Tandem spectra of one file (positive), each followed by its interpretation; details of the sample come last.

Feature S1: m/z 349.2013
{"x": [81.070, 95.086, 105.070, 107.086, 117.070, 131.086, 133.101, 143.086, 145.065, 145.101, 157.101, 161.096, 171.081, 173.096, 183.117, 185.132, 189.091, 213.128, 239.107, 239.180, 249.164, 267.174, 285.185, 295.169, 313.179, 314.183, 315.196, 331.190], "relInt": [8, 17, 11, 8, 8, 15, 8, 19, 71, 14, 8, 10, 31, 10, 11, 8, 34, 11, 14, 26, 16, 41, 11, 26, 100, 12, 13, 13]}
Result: The ion is C20H29O5+. Confidence 1.00. tR 3.4 min.
Peak assignments: 81.070 C6H9+; 95.086 C7H11+; 105.070 C8H9+; 107.086 C8H11+; 117.070 C9H9+; 131.086 C10H11+; 133.101 C10H13+; 143.086 C11H11+; 145.065 C10H9O+; 145.101 C11H13+; 157.101 C12H13+; 161.096 C11H13O+; 171.081 C12H11O+; 173.096 C12H13O+; 183.117 C14H15+; 185.132 C14H17+; 189.091 C12H13O2+; 213.128 C15H17O+; 239.180 C18H23+; 249.164 C19H21+; 267.174 C19H23O+ (loss of CH6O4); 285.185 C19H25O2+ (loss of CH2O2 + H2O); 295.169 C20H23O2+ (loss of 3 H2O); 313.179 C20H25O3+ (loss of 2 H2O); 331.190 C20H27O4+ (loss of H2O)

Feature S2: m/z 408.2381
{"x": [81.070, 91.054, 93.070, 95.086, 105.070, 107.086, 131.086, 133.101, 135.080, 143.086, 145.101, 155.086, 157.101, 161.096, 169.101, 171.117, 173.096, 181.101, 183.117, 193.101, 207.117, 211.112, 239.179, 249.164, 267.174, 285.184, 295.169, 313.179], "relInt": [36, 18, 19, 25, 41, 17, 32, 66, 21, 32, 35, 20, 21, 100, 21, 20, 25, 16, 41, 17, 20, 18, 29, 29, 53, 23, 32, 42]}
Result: C22H34NO6+; most likely C22H30O6 as [M+NH4]+. No structure assigned. Confidence 0.99. tR 3.4 min.
Peak assignments: 81.070 C6H9+; 91.054 C7H7+; 93.070 C7H9+; 95.086 C7H11+; 105.070 C8H9+; 107.086 C8H11+; 131.086 C10H11+; 133.101 C10H13+; 135.080 C9H11O+; 143.086 C11H11+; 145.101 C11H13+; 155.086 C12H11+; 157.101 C12H13+; 161.096 C11H13O+; 169.101 C13H13+; 171.117 C13H15+; 173.096 C12H13O+; 181.101 C14H13+; 183.117 C14H15+; 193.101 C15H13+; 207.117 C16H15+; 211.112 C15H15O+; 239.179 C18H23+; 249.164 C19H21+; 267.174 C19H23O+; 285.184 C19H25O2+; 295.169 C20H23O2+; 313.179 C20H25O3+ (loss of C2H9NO3)

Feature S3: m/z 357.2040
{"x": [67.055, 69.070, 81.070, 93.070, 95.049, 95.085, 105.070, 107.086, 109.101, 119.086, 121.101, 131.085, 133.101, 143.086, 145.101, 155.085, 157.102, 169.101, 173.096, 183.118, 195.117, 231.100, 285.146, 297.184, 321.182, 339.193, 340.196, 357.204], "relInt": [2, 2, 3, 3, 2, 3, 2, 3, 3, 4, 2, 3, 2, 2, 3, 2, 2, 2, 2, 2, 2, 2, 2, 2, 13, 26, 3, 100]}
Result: C20H30NaO4+; most likely C20H30O4 as [M+Na]+. No structure assigned. Confidence 0.98. tR 3.5 min.
Peak assignments: 67.055 C5H7+; 69.070 C5H9+; 81.070 C6H9+; 93.070 C7H9+; 95.049 C6H7O+; 95.085 C7H11+; 105.070 C8H9+; 107.086 C8H11+; 109.101 C8H13+; 119.086 C9H11+; 121.101 C9H13+; 131.085 C10H11+; 133.101 C10H13+; 143.086 C11H11+; 145.101 C11H13+; 155.085 C12H11+; 157.102 C12H13+; 169.101 C13H13+; 173.096 C12H13O+; 183.118 C14H15+; 195.117 C15H15+; 231.100 C12H16NaO3+; 285.146 C16H22NaO3+ (loss of C4H8O); 339.193 C20H28NaO3+ (loss of H2O); 357.204 C20H30NaO4+ precursor

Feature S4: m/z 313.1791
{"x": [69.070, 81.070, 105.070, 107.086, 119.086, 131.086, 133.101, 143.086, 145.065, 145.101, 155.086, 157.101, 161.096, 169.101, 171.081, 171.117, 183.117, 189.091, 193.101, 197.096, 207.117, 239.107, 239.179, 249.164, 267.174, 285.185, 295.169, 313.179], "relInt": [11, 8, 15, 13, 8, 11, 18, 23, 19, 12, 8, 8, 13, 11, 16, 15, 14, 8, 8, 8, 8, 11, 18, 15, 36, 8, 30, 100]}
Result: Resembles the [M+H-H2O]+ spectrum of 7-hydroxy-1,4a-dimethyl-9-oxo-7-propan-2-yl-2,3,4,4b,5,6,10,10a-octahydrophenanthrene-1-carboxylic acid (CC(C)C1(O)C=C2C(=O)CC3C(C)(C(=O)O)CCCC3(C)C2CC1, m/z 317.2111); the precursor differs by -H4. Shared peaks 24, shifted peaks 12. That gives C20H25O3+. The link is tentative. Possibly an in-source product of S1. tR 3.5 min.
Peak assignments: 81.070 C6H9+; 105.070 C8H9+; 107.086 C8H11+; 119.086 C9H11+; 131.086 C10H11+; 133.101 C10H13+; 143.086 C11H11+; 145.065 C10H9O+; 145.101 C11H13+; 155.086 C12H11+; 157.101 C12H13+; 161.096 C11H13O+; 169.101 C13H13+; 171.081 C12H11O+; 171.117 C13H15+; 183.117 C14H15+; 193.101 C15H13+; 197.096 C14H13O+; 207.117 C16H15+; 239.179 C18H23+ (loss of C2H2O3); 249.164 C19H21+ (loss of CH2O2 + H2O); 267.174 C19H23O+ (loss of CH2O2); 295.169 C20H23O2+ (loss of H2O); 313.179 C20H25O3+ precursor

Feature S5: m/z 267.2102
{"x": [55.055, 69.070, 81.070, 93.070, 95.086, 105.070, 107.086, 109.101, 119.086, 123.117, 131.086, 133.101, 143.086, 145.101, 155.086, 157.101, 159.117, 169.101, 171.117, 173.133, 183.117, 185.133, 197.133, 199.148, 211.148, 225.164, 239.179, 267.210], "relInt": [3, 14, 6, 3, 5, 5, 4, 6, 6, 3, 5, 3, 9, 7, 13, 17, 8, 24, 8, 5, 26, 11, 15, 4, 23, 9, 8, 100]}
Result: The ion is C20H27+. Confidence 1.00. tR 3.5 min.
Peak assignments: 55.055 C4H7+; 69.070 C5H9+; 81.070 C6H9+; 93.070 C7H9+; 95.086 C7H11+; 105.070 C8H9+; 107.086 C8H11+; 109.101 C8H13+; 119.086 C9H11+; 123.117 C9H15+; 131.086 C10H11+; 133.101 C10H13+; 143.086 C11H11+; 145.101 C11H13+; 155.086 C12H11+; 157.101 C12H13+; 159.117 C12H15+; 169.101 C13H13+ (loss of C7H14); 171.117 C13H15+ (loss of C7H12); 173.133 C13H17+ (loss of C7H10); 183.117 C14H15+ (loss of C6H12); 185.133 C14H17+ (loss of C6H10); 197.133 C15H17+ (loss of C5H10); 199.148 C15H19+ (loss of C5H8); 211.148 C16H19+ (loss of C4H8); 225.164 C17H21+ (loss of C3H6); 239.179 C18H23+ (loss of C2H4); 267.210 C20H27+ precursor

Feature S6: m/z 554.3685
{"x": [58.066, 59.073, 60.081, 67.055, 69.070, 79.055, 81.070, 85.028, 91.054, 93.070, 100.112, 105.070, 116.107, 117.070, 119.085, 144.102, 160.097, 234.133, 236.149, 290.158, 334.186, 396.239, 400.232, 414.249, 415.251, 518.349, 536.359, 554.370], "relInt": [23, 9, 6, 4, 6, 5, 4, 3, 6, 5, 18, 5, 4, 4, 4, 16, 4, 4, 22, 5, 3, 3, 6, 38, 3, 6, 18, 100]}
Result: C30H52NO8+; most likely C30H51NO8 as [M+H]+. No structure assigned. Confidence 0.89. tR 3.5 min.
Peak assignments: 58.066 C3H8N+; 60.081 C3H10N+; 67.055 C5H7+; 69.070 C5H9+; 79.055 C6H7+; 81.070 C6H9+; 85.028 C4H5O2+; 91.054 C7H7+; 93.070 C7H9+; 100.112 C6H14N+; 105.070 C8H9+; 116.107 C6H14NO+; 117.070 C9H9+; 119.085 C9H11+; 144.102 C7H14NO2+; 160.097 C7H14NO3+; 234.133 C10H20NO5+; 236.149 C10H22NO5+; 334.186 C15H28NO7+; 396.239 C21H34NO6+; 400.232 C20H34NO7+; 414.249 C21H36NO7+; 518.349 C30H48NO6+ (loss of 2 H2O); 536.359 C30H50NO7+ (loss of H2O); 554.370 C30H52NO8+ precursor

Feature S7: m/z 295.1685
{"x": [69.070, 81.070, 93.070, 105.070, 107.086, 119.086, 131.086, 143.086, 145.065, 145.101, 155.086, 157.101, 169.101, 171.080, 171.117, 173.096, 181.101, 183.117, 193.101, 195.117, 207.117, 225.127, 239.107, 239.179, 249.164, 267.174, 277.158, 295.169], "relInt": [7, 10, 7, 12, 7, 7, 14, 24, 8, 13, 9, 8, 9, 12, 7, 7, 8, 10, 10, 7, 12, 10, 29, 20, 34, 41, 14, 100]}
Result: The ion is C20H23O2+. Confidence 1.00. tR 3.5 min.
Peak assignments: 69.070 C5H9+; 81.070 C6H9+; 93.070 C7H9+; 105.070 C8H9+; 107.086 C8H11+; 119.086 C9H11+; 131.086 C10H11+; 143.086 C11H11+; 145.065 C10H9O+; 145.101 C11H13+; 155.086 C12H11+; 157.101 C12H13+; 169.101 C13H13+; 171.080 C12H11O+; 171.117 C13H15+; 173.096 C12H13O+; 181.101 C14H13+; 183.117 C14H15+; 193.101 C15H13+; 195.117 C15H15+; 207.117 C16H15+ (loss of C4H8O2); 225.127 C16H17O+ (loss of C4H6O); 239.107 C16H15O2+ (loss of C4H8); 239.179 C18H23+ (loss of C2O2); 249.164 C19H21+ (loss of CH2O2); 267.174 C19H23O+ (loss of CO); 277.158 C20H21O+ (loss of H2O); 295.169 C20H23O2+ precursor

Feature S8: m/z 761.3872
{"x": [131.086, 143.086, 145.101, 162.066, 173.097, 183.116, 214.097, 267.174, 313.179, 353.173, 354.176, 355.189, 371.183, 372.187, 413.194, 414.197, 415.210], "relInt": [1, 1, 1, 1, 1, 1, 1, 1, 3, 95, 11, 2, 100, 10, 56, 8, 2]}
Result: Unknown. tR 3.5 min.

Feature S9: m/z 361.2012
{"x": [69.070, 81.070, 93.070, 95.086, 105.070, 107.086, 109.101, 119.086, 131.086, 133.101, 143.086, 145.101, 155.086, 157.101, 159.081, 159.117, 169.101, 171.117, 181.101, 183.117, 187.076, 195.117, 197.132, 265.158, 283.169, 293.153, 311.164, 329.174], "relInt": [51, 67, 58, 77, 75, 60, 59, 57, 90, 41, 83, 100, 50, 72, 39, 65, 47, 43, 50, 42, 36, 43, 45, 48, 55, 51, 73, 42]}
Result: The ion is C21H29O5+. Confidence 0.98. tR 3.5 min.
Peak assignments: 69.070 C5H9+; 81.070 C6H9+; 93.070 C7H9+; 95.086 C7H11+; 105.070 C8H9+; 107.086 C8H11+; 109.101 C8H13+; 119.086 C9H11+; 131.086 C10H11+; 133.101 C10H13+; 143.086 C11H11+; 145.101 C11H13+; 155.086 C12H11+; 157.101 C12H13+; 159.081 C11H11O+; 159.117 C12H15+; 169.101 C13H13+; 171.117 C13H15+; 181.101 C14H13+; 183.117 C14H15+; 187.076 C12H11O2+; 195.117 C15H15+; 197.132 C15H17+; 265.158 C19H21O+ (loss of C2H8O4); 283.169 C19H23O2+ (loss of C2H6O3); 293.153 C20H21O2+ (loss of CH8O3); 311.164 C20H23O3+ (loss of CH6O2); 329.174 C20H25O4+ (loss of CH4O)

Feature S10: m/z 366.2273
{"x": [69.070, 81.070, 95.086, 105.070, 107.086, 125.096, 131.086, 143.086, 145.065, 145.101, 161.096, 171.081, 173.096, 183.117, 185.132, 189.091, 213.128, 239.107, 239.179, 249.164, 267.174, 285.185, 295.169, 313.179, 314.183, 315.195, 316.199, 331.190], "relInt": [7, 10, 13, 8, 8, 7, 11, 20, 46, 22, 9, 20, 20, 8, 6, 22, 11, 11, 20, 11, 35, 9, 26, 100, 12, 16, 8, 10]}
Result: C20H32NO5+; most likely C20H28O5 as [M+NH4]+. No structure assigned. Confidence 0.99. tR 3.6 min.
Peak assignments: 69.070 C5H9+; 81.070 C6H9+; 95.086 C7H11+; 105.070 C8H9+; 107.086 C8H11+; 125.096 C8H13O+; 131.086 C10H11+; 143.086 C11H11+; 145.065 C10H9O+; 145.101 C11H13+; 161.096 C11H13O+; 171.081 C12H11O+; 173.096 C12H13O+; 183.117 C14H15+; 185.132 C14H17+; 189.091 C12H13O2+; 239.179 C18H23+; 249.164 C19H21+; 267.174 C19H23O+ (loss of CH9NO4); 285.185 C19H25O2+ (loss of CH7NO3); 295.169 C20H23O2+ (loss of H9NO3); 313.179 C20H25O3+ (loss of 2 H2O + NH3); 331.190 C20H27O4+ (loss of H2O + NH3)

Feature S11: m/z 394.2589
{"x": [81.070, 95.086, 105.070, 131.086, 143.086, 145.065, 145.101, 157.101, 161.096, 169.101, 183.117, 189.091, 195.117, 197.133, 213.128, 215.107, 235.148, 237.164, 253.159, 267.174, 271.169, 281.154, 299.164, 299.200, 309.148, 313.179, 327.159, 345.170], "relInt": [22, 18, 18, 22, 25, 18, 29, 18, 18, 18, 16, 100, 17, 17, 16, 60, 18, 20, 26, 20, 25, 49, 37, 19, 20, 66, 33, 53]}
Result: C22H36NO5+; most likely C22H32O5 as [M+NH4]+. No structure assigned. Confidence 0.96. tR 3.6 min.
Peak assignments: 81.070 C6H9+; 95.086 C7H11+; 105.070 C8H9+; 131.086 C10H11+; 143.086 C11H11+; 145.065 C10H9O+; 145.101 C11H13+; 157.101 C12H13+; 161.096 C11H13O+; 169.101 C13H13+; 183.117 C14H15+; 189.091 C12H13O2+; 195.117 C15H15+; 197.133 C15H17+; 213.128 C15H17O+; 215.107 C14H15O2+; 267.174 C19H23O+; 281.154 C19H21O2+; 299.164 C19H23O3+ (loss of C3H13NO2); 299.200 C20H27O2+ (loss of C2H9NO3); 313.179 C20H25O3+ (loss of C2H11NO2)

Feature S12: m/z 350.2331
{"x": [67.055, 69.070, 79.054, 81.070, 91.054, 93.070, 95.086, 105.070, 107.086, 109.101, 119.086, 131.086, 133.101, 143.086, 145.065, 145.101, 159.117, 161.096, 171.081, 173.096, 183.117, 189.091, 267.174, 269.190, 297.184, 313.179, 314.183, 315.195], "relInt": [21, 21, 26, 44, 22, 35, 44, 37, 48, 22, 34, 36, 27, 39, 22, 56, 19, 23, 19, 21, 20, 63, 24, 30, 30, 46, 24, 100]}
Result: Best ion formula, uncertain: C20H32NO4+. Confidence 0.89. tR 3.6 min.
Peak assignments: 67.055 C5H7+; 69.070 C5H9+; 79.054 C6H7+; 81.070 C6H9+; 91.054 C7H7+; 93.070 C7H9+; 95.086 C7H11+; 105.070 C8H9+; 107.086 C8H11+; 109.101 C8H13+; 119.086 C9H11+; 131.086 C10H11+; 133.101 C10H13+; 143.086 C11H11+; 145.065 C10H9O+; 145.101 C11H13+; 159.117 C12H15+; 161.096 C11H13O+; 171.081 C12H11O+; 173.096 C12H13O+; 183.117 C14H15+; 189.091 C12H13O2+; 267.174 C19H23O+ (loss of CH9NO3); 269.190 C19H25O+ (loss of CH7NO3); 297.184 C20H25O2+ (loss of 2 H2O + NH3); 315.195 C20H27O3+ (loss of H2O + NH3)

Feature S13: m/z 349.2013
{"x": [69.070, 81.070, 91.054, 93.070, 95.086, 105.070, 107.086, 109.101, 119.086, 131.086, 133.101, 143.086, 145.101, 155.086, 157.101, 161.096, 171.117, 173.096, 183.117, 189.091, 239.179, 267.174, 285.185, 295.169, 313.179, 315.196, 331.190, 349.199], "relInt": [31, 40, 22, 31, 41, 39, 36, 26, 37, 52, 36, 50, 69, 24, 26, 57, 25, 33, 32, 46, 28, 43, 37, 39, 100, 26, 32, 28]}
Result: The ion is C20H29O5+. Confidence 1.00. tR 3.6 min.
Peak assignments: 69.070 C5H9+; 81.070 C6H9+; 91.054 C7H7+; 93.070 C7H9+; 95.086 C7H11+; 105.070 C8H9+; 107.086 C8H11+; 109.101 C8H13+; 119.086 C9H11+; 131.086 C10H11+; 133.101 C10H13+; 143.086 C11H11+; 145.101 C11H13+; 155.086 C12H11+; 157.101 C12H13+; 161.096 C11H13O+; 171.117 C13H15+; 173.096 C12H13O+; 183.117 C14H15+; 189.091 C12H13O2+; 239.179 C18H23+; 267.174 C19H23O+ (loss of CH6O4); 285.185 C19H25O2+ (loss of CH2O2 + H2O); 295.169 C20H23O2+ (loss of 3 H2O); 313.179 C20H25O3+ (loss of 2 H2O); 331.190 C20H27O4+ (loss of H2O); 349.199 C20H29O5+ precursor

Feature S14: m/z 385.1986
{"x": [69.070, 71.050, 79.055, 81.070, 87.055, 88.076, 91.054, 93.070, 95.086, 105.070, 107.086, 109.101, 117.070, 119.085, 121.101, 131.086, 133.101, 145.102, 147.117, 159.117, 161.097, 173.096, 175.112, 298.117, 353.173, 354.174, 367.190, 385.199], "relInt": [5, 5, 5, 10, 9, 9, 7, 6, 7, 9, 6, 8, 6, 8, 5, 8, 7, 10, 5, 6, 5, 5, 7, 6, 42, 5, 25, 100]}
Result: C21H30NaO5+; most likely C21H30O5 as [M+Na]+. No structure assigned. Confidence 0.97. tR 3.6 min.
Peak assignments: 69.070 C5H9+; 71.050 C4H7O+; 79.055 C6H7+; 81.070 C6H9+; 91.054 C7H7+; 93.070 C7H9+; 95.086 C7H11+; 105.070 C8H9+; 107.086 C8H11+; 109.101 C8H13+; 117.070 C9H9+; 119.085 C9H11+; 121.101 C9H13+; 131.086 C10H11+; 133.101 C10H13+; 145.102 C11H13+; 147.117 C11H15+; 159.117 C12H15+; 161.097 C11H13O+; 173.096 C12H13O+; 175.112 C12H15O+; 298.117 C16H19NaO4+•; 353.173 C20H26NaO4+ (loss of CH4O); 367.190 C21H28NaO4+ (loss of H2O); 385.199 C21H30NaO5+ precursor

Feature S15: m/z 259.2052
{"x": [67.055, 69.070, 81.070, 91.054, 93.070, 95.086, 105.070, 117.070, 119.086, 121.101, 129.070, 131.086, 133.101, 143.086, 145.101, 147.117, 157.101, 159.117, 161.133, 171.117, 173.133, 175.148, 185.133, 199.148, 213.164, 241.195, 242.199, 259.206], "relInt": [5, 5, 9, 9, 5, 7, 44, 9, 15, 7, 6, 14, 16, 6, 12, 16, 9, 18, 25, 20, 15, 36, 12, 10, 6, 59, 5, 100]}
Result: The ion is C18H27O+. Likely class: Fatty Acyls. Confidence 1.00. tR 3.7 min.
Peak assignments: 67.055 C5H7+; 69.070 C5H9+; 81.070 C6H9+; 91.054 C7H7+; 93.070 C7H9+; 95.086 C7H11+; 105.070 C8H9+; 117.070 C9H9+; 119.086 C9H11+; 121.101 C9H13+; 129.070 C10H9+; 131.086 C10H11+; 133.101 C10H13+; 143.086 C11H11+; 145.101 C11H13+; 147.117 C11H15+; 157.101 C12H13+; 159.117 C12H15+; 161.133 C12H17+ (loss of C6H10O); 171.117 C13H15+ (loss of C5H12O); 173.133 C13H17+ (loss of C5H10O); 175.148 C13H19+ (loss of C5H8O); 185.133 C14H17+ (loss of C4H10O); 199.148 C15H19+ (loss of C3H8O); 213.164 C16H21+ (loss of C2H6O); 241.195 C18H25+ (loss of H2O); 259.206 C18H27O+ precursor

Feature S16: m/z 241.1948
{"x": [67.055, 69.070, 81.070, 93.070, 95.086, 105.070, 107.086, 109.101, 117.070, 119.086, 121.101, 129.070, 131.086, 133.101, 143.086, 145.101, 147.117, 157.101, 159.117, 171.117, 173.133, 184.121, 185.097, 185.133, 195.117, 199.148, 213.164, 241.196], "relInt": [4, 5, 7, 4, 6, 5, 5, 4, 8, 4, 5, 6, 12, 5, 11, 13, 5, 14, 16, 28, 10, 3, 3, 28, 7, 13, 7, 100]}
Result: The ion is C18H25+. Confidence 0.99. tR 3.7 min.
Peak assignments: 67.055 C5H7+; 69.070 C5H9+; 81.070 C6H9+; 93.070 C7H9+; 95.086 C7H11+; 105.070 C8H9+; 107.086 C8H11+; 109.101 C8H13+; 117.070 C9H9+; 119.086 C9H11+; 121.101 C9H13+; 129.070 C10H9+; 131.086 C10H11+; 133.101 C10H13+; 143.086 C11H11+ (loss of C7H14); 145.101 C11H13+ (loss of C7H12); 147.117 C11H15+ (loss of C7H10); 157.101 C12H13+ (loss of C6H12); 159.117 C12H15+ (loss of C6H10); 171.117 C13H15+ (loss of C5H10); 173.133 C13H17+ (loss of C5H8); 185.133 C14H17+ (loss of C4H8); 199.148 C15H19+ (loss of C3H6); 213.164 C16H21+ (loss of C2H4); 241.196 C18H25+ precursor

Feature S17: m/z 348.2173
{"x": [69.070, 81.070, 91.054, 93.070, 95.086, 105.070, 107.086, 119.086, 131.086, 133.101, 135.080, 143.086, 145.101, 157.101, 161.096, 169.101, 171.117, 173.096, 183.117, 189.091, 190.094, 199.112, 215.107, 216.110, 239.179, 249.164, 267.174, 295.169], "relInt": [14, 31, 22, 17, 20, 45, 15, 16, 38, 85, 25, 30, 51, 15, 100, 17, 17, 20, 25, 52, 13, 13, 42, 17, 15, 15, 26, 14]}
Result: C20H30NO4+; most likely C20H26O4 as [M+NH4]+. No structure assigned. Confidence 0.99. tR 3.7 min.
Peak assignments: 69.070 C5H9+; 81.070 C6H9+; 91.054 C7H7+; 93.070 C7H9+; 95.086 C7H11+; 105.070 C8H9+; 107.086 C8H11+; 119.086 C9H11+; 131.086 C10H11+; 133.101 C10H13+; 135.080 C9H11O+; 143.086 C11H11+; 145.101 C11H13+; 157.101 C12H13+; 161.096 C11H13O+; 169.101 C13H13+; 171.117 C13H15+; 173.096 C12H13O+; 183.117 C14H15+; 189.091 C12H13O2+; 199.112 C14H15O+; 215.107 C14H15O2+; 239.179 C18H23+; 249.164 C19H21+ (loss of CH9NO4); 267.174 C19H23O+ (loss of CH7NO3); 295.169 C20H23O2+ (loss of 2 H2O + NH3)

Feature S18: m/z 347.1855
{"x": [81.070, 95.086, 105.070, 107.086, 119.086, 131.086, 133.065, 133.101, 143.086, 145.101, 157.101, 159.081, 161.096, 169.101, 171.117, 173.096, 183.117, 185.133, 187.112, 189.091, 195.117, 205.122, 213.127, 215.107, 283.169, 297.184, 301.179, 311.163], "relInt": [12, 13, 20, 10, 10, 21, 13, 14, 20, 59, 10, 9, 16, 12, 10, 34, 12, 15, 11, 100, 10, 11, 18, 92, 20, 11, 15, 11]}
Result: The ion is C20H27O5+. Confidence 1.00. tR 3.7 min.
Peak assignments: 81.070 C6H9+; 95.086 C7H11+; 105.070 C8H9+; 107.086 C8H11+; 119.086 C9H11+; 131.086 C10H11+; 133.065 C9H9O+; 133.101 C10H13+; 143.086 C11H11+; 145.101 C11H13+; 157.101 C12H13+; 159.081 C11H11O+; 161.096 C11H13O+; 169.101 C13H13+; 171.117 C13H15+; 173.096 C12H13O+; 183.117 C14H15+; 185.133 C14H17+; 187.112 C13H15O+; 189.091 C12H13O2+; 195.117 C15H15+; 205.122 C13H17O2+; 213.127 C15H17O+; 215.107 C14H15O2+; 283.169 C19H23O2+ (loss of CH2O2 + H2O); 301.179 C19H25O3+ (loss of CH2O2); 311.163 C20H23O3+ (loss of 2 H2O)

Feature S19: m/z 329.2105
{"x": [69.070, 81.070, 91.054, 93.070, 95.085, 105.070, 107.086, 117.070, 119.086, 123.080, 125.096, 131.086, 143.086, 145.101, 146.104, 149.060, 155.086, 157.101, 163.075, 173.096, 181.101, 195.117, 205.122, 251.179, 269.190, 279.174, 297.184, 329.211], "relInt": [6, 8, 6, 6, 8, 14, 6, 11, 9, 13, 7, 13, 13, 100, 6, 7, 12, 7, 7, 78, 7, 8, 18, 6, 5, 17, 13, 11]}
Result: The ion is C21H29O3+. Confidence 1.00. tR 3.7 min.
Peak assignments: 69.070 C5H9+; 81.070 C6H9+; 91.054 C7H7+; 93.070 C7H9+; 95.085 C7H11+; 105.070 C8H9+; 107.086 C8H11+; 117.070 C9H9+; 119.086 C9H11+; 123.080 C8H11O+; 125.096 C8H13O+; 131.086 C10H11+; 143.086 C11H11+; 145.101 C11H13+; 149.060 C9H9O2+; 155.086 C12H11+; 157.101 C12H13+; 163.075 C10H11O2+; 173.096 C12H13O+; 181.101 C14H13+; 195.117 C15H15+; 205.122 C13H17O2+; 251.179 C19H23+ (loss of C2H6O3); 269.190 C19H25O+ (loss of C2H4O2); 279.174 C20H23O+ (loss of CH6O2); 297.184 C20H25O2+ (loss of CH4O); 329.211 C21H29O3+ precursor

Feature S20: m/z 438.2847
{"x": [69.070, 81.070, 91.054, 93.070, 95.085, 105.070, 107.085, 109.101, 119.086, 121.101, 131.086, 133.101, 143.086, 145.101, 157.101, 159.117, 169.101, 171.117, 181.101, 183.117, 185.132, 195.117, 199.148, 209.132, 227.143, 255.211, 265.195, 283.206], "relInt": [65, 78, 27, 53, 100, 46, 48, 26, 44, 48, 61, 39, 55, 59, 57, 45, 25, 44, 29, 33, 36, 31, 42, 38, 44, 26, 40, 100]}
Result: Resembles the [M+NH4]+ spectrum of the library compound (CC1CCC2(C)C(CC(O)C(O)C23CO3)C1(C)CCC1=CC(O)OC1=O, m/z 384.2381); the precursor differs by +C4H6. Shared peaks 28, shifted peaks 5. Likely C24H36O6, observed as [M+NH4]+. The scaffold is a hypothesis. tR 3.7 min.
Peak assignments: 69.070 C5H9+; 81.070 C6H9+; 91.054 C7H7+; 93.070 C7H9+; 95.085 C7H11+; 105.070 C8H9+; 107.085 C8H11+; 109.101 C8H13+; 119.086 C9H11+; 121.101 C9H13+; 131.086 C10H11+; 133.101 C10H13+; 143.086 C11H11+; 145.101 C11H13+; 157.101 C12H13+; 159.117 C12H15+; 169.101 C13H13+; 171.117 C13H15+; 181.101 C14H13+; 183.117 C14H15+; 185.132 C14H17+; 195.117 C15H15+; 199.148 C15H19+; 209.132 C16H17+

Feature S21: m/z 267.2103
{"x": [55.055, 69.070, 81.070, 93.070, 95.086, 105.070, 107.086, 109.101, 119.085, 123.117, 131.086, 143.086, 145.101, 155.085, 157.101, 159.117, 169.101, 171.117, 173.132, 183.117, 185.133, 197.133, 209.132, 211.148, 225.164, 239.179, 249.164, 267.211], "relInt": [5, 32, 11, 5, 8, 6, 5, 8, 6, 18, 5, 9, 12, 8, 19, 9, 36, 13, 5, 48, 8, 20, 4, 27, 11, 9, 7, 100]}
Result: The ion is C20H27+. Confidence 1.00. tR 3.8 min.
Peak assignments: 55.055 C4H7+; 69.070 C5H9+; 81.070 C6H9+; 93.070 C7H9+; 95.086 C7H11+; 105.070 C8H9+; 107.086 C8H11+; 109.101 C8H13+; 119.085 C9H11+; 123.117 C9H15+; 131.086 C10H11+; 143.086 C11H11+; 145.101 C11H13+; 155.085 C12H11+; 157.101 C12H13+; 159.117 C12H15+; 169.101 C13H13+ (loss of C7H14); 171.117 C13H15+ (loss of C7H12); 173.132 C13H17+ (loss of C7H10); 183.117 C14H15+ (loss of C6H12); 185.133 C14H17+ (loss of C6H10); 197.133 C15H17+ (loss of C5H10); 209.132 C16H17+ (loss of C4H10); 211.148 C16H19+ (loss of C4H8); 225.164 C17H21+ (loss of C3H6); 239.179 C18H23+ (loss of C2H4); 267.211 C20H27+ precursor

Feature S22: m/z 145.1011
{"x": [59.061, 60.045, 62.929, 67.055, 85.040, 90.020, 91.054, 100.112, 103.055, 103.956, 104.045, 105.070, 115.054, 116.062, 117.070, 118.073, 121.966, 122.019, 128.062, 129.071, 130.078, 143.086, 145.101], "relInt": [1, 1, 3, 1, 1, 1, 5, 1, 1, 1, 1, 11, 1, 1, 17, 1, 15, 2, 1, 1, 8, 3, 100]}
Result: The ion is C11H13+. Confidence 1.00. tR 3.8 min.
Peak assignments: 67.055 C5H7+ (loss of C6H6); 91.054 C7H7+ (loss of C4H6); 103.055 C8H7+ (loss of C3H6); 105.070 C8H9+ (loss of C3H4); 115.054 C9H7+ (loss of C2H6); 117.070 C9H9+ (loss of C2H4); 130.078 C10H10+•; 145.101 C11H13+ precursor

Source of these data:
Source given for the study: environmental samples
Acquired on: Q Exactive
Preparation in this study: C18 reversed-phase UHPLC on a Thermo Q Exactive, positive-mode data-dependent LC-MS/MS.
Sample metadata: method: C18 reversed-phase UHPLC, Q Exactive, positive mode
Study: EMP 500 Metabolomics
Tags: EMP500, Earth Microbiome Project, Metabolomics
